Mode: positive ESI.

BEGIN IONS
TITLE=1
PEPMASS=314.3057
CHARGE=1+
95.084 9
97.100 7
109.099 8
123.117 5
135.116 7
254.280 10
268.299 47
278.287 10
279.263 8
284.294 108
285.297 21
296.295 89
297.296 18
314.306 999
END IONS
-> Ion formula C19H40NO2+; adduct and structure open. Confidence 1.00. Elutes at 435 s.
Annotated peaks: 97.100: C7H13+ | 123.117: C9H15+ | 135.116: C10H15+ | 268.299: C18H38N+ | 284.294: C18H38NO+ | 296.295: C19H38NO+ | 314.306: C19H40NO2+ precursor
Chance of each structure for C19H39NO2 [M+H]+: 2-amino-1-hydroxynonadecan-3-one, CCCCCCCCCCCCCCCCC(=O)C(N)CO (0.21) | not listed (0.79)

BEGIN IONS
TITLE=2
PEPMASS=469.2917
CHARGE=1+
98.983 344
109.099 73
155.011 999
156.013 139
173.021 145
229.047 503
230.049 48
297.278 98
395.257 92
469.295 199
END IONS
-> Lipid LPG O-16:1 (C22H45O8P, [M+H]+); chains and positions are not fixed. Confidence 0.94. Elutes at 445 s.
Annotated peaks: 98.983: H4O4P+ | 155.011: C3H8O5P+ | 173.021: C3H10O6P+ | 229.047: C6H14O7P+ | 297.278: C19H37O2+ | 469.295: C22H46O8P+ precursor

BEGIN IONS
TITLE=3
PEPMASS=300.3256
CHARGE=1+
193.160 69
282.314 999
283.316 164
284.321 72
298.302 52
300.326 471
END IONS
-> Likely formula C19H41NO ([M+H]+, ion C19H42NO+). Confidence 0.98. Elutes at 448 s.
Annotated peaks: 282.314: C19H40N+ | 300.326: C19H42NO+ precursor
Chance of each structure for C19H41NO [M+H]+: 1-aminononadecan-2-ol, CCCCCCCCCCCCCCCCCC(O)CN (0.12) | not listed (0.88)

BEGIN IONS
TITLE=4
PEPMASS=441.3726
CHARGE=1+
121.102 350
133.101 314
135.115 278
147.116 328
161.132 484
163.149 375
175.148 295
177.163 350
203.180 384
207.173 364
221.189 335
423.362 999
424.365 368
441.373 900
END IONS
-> Ion formula C30H49O2+; adduct and structure open. Class: Prenol lipids. Confidence 1.00. Elutes at 493 s.
Annotated peaks: 121.102: C9H13+ | 133.101: C10H13+ | 147.116: C11H15+ | 161.132: C12H17+ | 163.149: C12H19+ | 175.148: C13H19+ | 177.163: C13H21+ | 203.180: C15H23+ | 221.189: C15H25O+ | 423.362: C30H47O+ | 441.373: C30H49O2+ precursor

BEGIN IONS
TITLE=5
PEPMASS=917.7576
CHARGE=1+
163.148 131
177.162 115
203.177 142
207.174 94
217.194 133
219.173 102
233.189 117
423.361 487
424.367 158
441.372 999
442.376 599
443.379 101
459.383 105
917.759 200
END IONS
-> Ion formula C60H101O6+; adduct and structure open. Class: Prenol lipids. Confidence 0.97. Elutes at 494 s.
Annotated peaks: 163.148: C12H19+ | 207.174: C14H23O+ | 217.194: C16H25+ | 219.173: C15H23O+ | 233.189: C16H25O+ | 423.361: C30H47O+ | 441.372: C30H49O2+ | 459.383: C30H51O3+ | 917.759: C60H101O6+ precursor

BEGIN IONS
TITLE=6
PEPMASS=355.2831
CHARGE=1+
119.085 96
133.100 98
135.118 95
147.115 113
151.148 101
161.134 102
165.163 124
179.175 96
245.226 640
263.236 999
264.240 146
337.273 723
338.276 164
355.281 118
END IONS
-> Ion formula C21H39O4+; adduct and structure open. Class: Fatty Acyls. Confidence 1.00. Elutes at 518 s.
Annotated peaks: 119.085: C9H11+ | 133.100: C10H13+ | 151.148: C11H19+ | 165.163: C12H21+ | 245.226: C18H29+ | 263.236: C18H31O+ | 337.273: C21H37O3+ | 355.281: C21H39O4+ precursor

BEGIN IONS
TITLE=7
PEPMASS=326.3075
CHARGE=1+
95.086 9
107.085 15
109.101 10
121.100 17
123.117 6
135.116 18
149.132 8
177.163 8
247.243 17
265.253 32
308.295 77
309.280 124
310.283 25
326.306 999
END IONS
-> Lipid NAE 18:1 (C20H39NO2, [M+H]+); chains and positions are not fixed. Confidence 0.96. Elutes at 528 s.
Annotated peaks: 95.086: C7H11+ | 107.085: C8H11+ | 109.101: C8H13+ | 123.117: C9H15+ | 135.116: C10H15+ | 149.132: C11H17+ | 177.163: C13H21+ | 265.253: C18H33O+ | 308.295: C20H38NO+ | 309.280: C20H37O2+ | 326.306: C20H40NO2+ precursor

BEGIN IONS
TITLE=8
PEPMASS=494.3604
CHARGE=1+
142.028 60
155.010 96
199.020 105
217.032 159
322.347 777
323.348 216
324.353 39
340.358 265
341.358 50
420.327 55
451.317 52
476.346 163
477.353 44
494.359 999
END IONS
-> Lipid LPE O-20:1 (C25H52NO6P, [M+H]+); chains and positions are not fixed. Confidence 0.95. Elutes at 547 s.
Annotated peaks: 155.010: C3H8O5P+ | 322.347: C22H44N+ | 340.358: C22H46NO+ | 451.317: C23H48O6P+ | 494.359: C25H53NO6P+ precursor

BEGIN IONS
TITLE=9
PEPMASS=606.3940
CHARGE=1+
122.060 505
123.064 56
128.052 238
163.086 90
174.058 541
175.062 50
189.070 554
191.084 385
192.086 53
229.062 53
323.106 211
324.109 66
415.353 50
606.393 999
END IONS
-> Likely formula C33H55N3O5S ([M+H]+, ion C33H56N3O5S+). Class: Carboxylic acids and derivatives. Confidence 0.90. Elutes at 553 s.
Annotated peaks: 122.060: C7H8NO+ | 128.052: C6H10NS+ | 163.086: C9H11N2O+ | 174.058: C7H12NO2S+ | 415.353: C23H47N2O4+ | 606.393: C33H56N3O5S+ precursor
Chance of each structure for C33H55N3O5S [M+H]+: CCCCCCCCCCCCCCCCCC(=O)NC(C(=O)NCC1NC(C(=O)O)C(C)(C)S1)c1ccc(O)cc1 (in silico) (0.14) | CCCCCCCCCCCCCCCCCC(=O)Oc1ccc(C(N)C(=O)NCC2NC(C(=O)O)C(C)(C)S2)cc1 (in silico) (0.03) | not listed (0.83)

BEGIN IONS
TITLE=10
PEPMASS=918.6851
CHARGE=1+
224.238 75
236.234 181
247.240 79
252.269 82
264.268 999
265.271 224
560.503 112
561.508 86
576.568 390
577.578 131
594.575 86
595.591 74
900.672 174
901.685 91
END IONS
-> Likely formula C50H95NO13 ([M+H]+, ion C50H96NO13+). Class: Sphingolipids. Confidence 0.94. Elutes at 566 s.
Annotated peaks: 252.269: C17H34N+ | 264.268: C18H34N+ | 560.503: C36H66NO3+ | 561.508: C33H69O6+ | 576.568: C38H74NO2+ | 900.672: C50H94NO12+

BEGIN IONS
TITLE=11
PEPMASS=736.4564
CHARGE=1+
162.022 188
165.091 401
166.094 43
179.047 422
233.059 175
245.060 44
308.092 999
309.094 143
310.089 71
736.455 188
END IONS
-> Ion formula C39H66N3O8S+; adduct and structure open. Confidence 0.90. Elutes at 575 s.
Annotated peaks: 162.022: C5H8NO3S+ | 165.091: C10H13O2+ | 308.092: C18H14NO4+ | 310.089: C18H16NO2S+ | 736.455: C39H66N3O8S+ precursor

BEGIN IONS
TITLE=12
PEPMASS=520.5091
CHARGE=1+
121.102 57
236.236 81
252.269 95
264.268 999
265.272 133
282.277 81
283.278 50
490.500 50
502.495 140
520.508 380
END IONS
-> Ion formula C34H66NO2+; adduct and structure open. Class: Sphingolipids. Confidence 1.00. Elutes at 598 s.
Annotated peaks: 121.102: C9H13+ | 236.236: C16H30N+ | 264.268: C18H34N+ | 502.495: C34H64NO+ | 520.508: C34H66NO2+ precursor

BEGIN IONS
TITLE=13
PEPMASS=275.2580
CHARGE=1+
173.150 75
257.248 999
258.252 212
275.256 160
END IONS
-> Ion formula C16H35O3+; adduct and structure open. Confidence 0.92. Elutes at 598 s.
Annotated peaks: 257.248: C16H33O2+ | 275.256: C16H35O3+ precursor

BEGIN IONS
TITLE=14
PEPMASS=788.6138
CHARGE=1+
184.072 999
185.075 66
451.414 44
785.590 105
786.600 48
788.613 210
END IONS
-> Fragments are those of a phosphatidylcholine. Mass fits PC 36:1, C44H86NO8P, as [M+H]+. Elutes at 609 s.
Annotated peaks: 184.072: C5H15NO4P+ | 451.414: C29H55O3+ | 788.613: C44H87NO8P+ precursor

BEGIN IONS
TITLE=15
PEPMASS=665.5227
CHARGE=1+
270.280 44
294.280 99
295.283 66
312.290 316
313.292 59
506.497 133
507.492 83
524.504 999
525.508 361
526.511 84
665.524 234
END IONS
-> Likely formula C35H73N2O7P ([M+H]+, ion C35H74N2O7P+). Class: Organic phosphoric acids and derivatives. Confidence 0.98. Elutes at 628 s.
Annotated peaks: 270.280: C17H36NO+ | 294.280: C19H36NO+ | 312.290: C19H38NO2+ | 524.504: C33H66NO3+ | 665.524: C35H74N2O7P+ precursor

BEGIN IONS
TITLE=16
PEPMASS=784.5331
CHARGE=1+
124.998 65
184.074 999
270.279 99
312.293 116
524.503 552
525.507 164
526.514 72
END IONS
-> Likely formula C39H78NO12P ([M+H]+, ion C39H79NO12P+). Class: Sphingolipids. Confidence 0.96. Elutes at 635 s.
Annotated peaks: 184.074: C5H15NO4P+ | 270.279: C17H36NO+ | 524.503: C33H66NO3+

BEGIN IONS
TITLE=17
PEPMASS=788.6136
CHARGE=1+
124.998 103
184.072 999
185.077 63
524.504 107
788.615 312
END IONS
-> Likely formula C44H86NO8P ([M+H]+, ion C44H87NO8P+). Class: Glycerophospholipids. Confidence 0.97. Elutes at 639 s.
Annotated peaks: 184.072: C5H15NO4P+ | 524.504: C33H66NO3+ | 788.615: C44H87NO8P+ precursor

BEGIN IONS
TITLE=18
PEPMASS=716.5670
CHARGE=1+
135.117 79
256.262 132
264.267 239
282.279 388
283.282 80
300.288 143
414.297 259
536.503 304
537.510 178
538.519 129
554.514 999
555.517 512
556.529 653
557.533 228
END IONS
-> Lipid HexCer 34:0;O4 (C40H79NO10, [M+H-H2O]+); chains and positions are not fixed. Confidence 0.91. Elutes at 700 s.
Annotated peaks: 135.117: C10H15+ | 256.262: C16H34NO+ | 264.267: C18H34N+ | 282.279: C18H36NO+ | 300.288: C18H38NO2+ | 536.503: C34H66NO3+ | 538.519: C34H68NO3+ | 554.514: C34H68NO4+ | 556.529: C34H70NO4+

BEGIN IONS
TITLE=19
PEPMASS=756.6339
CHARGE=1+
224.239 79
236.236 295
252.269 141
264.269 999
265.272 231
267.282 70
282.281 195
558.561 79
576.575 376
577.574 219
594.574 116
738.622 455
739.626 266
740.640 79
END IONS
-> [M+H]+ of HexCer 18:1;O2/20:0, C44H85NO8 (rule-based lipid annotation). Double-bond positions are not determined. Elutes at 716 s.
Annotated peaks: 236.236: C16H30N+ | 252.269: C17H34N+ | 264.269: C18H34N+ | 558.561: C38H72NO+ | 594.574: C42H74O+• | 738.622: C44H84NO7+

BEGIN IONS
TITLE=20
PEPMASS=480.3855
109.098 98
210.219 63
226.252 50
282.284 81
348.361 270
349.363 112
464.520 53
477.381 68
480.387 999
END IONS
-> No confident match or formula. Elutes at 743 s.

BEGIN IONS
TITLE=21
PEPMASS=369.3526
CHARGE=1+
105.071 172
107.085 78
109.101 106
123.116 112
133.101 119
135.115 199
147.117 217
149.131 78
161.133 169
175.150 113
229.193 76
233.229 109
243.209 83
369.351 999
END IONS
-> Ion formula C27H45+; adduct and structure open. Confidence 1.00. Elutes at 784 s.
Annotated peaks: 107.085: C8H11+ | 109.101: C8H13+ | 123.116: C9H15+ | 133.101: C10H13+ | 147.117: C11H15+ | 149.131: C11H17+ | 161.133: C12H17+ | 243.209: C18H27+ | 369.351: C27H45+ precursor

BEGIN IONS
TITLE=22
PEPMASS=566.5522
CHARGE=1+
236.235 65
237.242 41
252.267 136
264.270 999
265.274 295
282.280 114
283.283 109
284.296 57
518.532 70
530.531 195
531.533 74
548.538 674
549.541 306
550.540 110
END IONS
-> [M+H]+ of Cer 18:1;O2/18:0, C36H71NO3 (rule-based lipid annotation). Elutes at 786 s.
Annotated peaks: 252.267: C17H34N+ | 530.531: C36H68NO+ | 548.538: C36H70NO2+

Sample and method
Species: Homo sapiens
Instrument: maXis
Study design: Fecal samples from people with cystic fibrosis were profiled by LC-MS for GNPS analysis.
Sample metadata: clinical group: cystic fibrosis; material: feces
Project: CF Fecal study
Tags: cystic fibrosis, fecal
